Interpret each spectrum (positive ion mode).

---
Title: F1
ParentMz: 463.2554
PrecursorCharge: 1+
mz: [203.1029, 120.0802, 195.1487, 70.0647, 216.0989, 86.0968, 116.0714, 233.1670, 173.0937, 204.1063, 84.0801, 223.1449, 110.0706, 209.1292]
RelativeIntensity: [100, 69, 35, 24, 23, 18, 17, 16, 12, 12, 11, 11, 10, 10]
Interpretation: C23H35N4O6+; most likely C23H34N4O6 as [M+H]+. No structure assigned. Likely class: Polypeptides. RT 2.8 min.
Peak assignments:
- 70.0647 C4H8N+
- 84.0801 C5H10N+
- 86.0968 C5H12N+
- 110.0706 C5H8N3+
- 116.0714 C5H10NO2+
- 120.0802 C8H10N+
- 195.1487 C11H19N2O+
- 203.1029 C8H15N2O4+
- 209.1292 C11H17N2O2+
- 216.0989 C8H14N3O4+
- 223.1449 C12H19N2O2+
Possible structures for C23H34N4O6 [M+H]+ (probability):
- CCC(C)C(NC(=O)C(N)Cc1ccccc1)C(=O)N1CCCC1C(=O)NC(CO)C(=O)O (in silico): 7%
- CC(C)CC(NC(=O)C(N)Cc1ccccc1)C(=O)N1CCCC1C(=O)NC(CO)C(=O)O (in silico): 3%
- something else: 90%

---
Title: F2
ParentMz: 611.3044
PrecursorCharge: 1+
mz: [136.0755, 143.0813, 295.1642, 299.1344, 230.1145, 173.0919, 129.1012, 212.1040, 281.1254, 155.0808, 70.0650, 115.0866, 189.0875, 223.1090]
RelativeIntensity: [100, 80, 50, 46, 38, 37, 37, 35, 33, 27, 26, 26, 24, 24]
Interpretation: Ion formula C27H43N6O10+; adduct and structure open. Likely class: Polypeptides. RT 2.9 min.
Peak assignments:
- 70.0650 C4H8N+
- 115.0866 C5H11N2O+
- 136.0755 C8H10NO+
- 143.0813 C6H11N2O2+
- 155.0808 C7H11N2O2+
- 173.0919 C7H13N2O3+
- 212.1040 C9H14N3O3+
- 230.1145 C9H16N3O4+
- 281.1254 C12H17N4O4+
- 295.1642 C13H21N5O3+•

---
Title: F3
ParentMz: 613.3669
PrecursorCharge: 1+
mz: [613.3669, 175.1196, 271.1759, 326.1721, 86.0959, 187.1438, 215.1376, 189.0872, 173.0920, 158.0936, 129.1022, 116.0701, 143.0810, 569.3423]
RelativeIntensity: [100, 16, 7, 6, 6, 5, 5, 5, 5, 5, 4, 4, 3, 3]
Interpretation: C27H49N8O8+; most likely C27H48N8O8 as [M+H]+. No structure assigned. Likely class: Polypeptides. RT 3.2 min.
Peak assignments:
- 86.0959 C5H12N+
- 116.0701 C5H10NO2+
- 129.1022 C6H13N2O+
- 143.0810 C6H11N2O2+
- 173.0920 C7H13N2O3+
- 175.1196 C6H15N4O2+
- 187.1438 C9H19N2O2+
- 189.0872 C7H13N2O4+
- 271.1759 C12H23N4O3+
- 613.3669 C27H49N8O8+ precursor

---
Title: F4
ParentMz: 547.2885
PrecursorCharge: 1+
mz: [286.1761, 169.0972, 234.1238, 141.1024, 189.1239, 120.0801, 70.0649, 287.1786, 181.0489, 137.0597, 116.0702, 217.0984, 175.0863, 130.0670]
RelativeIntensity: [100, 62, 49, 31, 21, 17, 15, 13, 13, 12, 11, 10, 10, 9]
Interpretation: C26H39N6O7+; most likely C26H38N6O7 as [M+H]+. No structure assigned. Likely class: Polypeptides. RT 3.2 min.
Peak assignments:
- 70.0649 C4H8N+
- 116.0702 C5H10NO2+
- 120.0801 C8H10N+
- 137.0597 C8H9O2+
- 141.1024 C7H13N2O+
- 169.0972 C8H13N2O2+
- 175.0863 C10H11N2O+
- 181.0489 C9H9O4+
- 189.1239 C8H17N2O3+
- 234.1238 C12H16N3O2+
- 286.1761 C13H24N3O4+
Possible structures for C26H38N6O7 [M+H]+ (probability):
- CC(NC(=O)C1CCCN1C(=O)C(Cc1ccccc1)NC(=O)C(N)CC(N)=O)C(=O)NC(C(=O)O)C(C)C (in silico): 23%
- something else: 77%

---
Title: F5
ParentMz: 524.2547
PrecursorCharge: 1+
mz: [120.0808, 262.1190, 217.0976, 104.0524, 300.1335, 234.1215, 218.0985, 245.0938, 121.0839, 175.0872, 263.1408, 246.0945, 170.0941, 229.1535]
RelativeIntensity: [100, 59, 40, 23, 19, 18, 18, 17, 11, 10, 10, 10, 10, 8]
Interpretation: C24H38N5O6S+; most likely C24H37N5O6S as [M+H]+. No structure assigned. Likely class: Polypeptides. RT 3.6 min.
Peak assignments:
- 104.0524 C4H10NS+
- 120.0808 C8H10N+
- 175.0872 C10H11N2O+
- 217.0976 C12H13N2O2+
- 245.0938 C8H15N5O2S+•
- 246.0945 C14H16NOS+
- 262.1190 C13H16N3O3+
Possible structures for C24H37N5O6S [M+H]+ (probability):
- CCC(C)C(NC(=O)C(CCSC)NC(=O)C(CC(N)=O)NC(=O)C(N)Cc1ccccc1)C(=O)O (in silico): 9%
- CSCCC(NC(=O)C(CC(N)=O)NC(=O)C(N)Cc1ccccc1)C(=O)NC(CC(C)C)C(=O)O (in silico): 5%
- something else: 86%

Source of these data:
Sample origin: Acinonyx jubatus
MS platform: maXis
Sample: treatment: diet transition phase 3; method: C18 UHPLC, maXis Q-TOF, positive mode; extract: 50% methanol; material: feces
Data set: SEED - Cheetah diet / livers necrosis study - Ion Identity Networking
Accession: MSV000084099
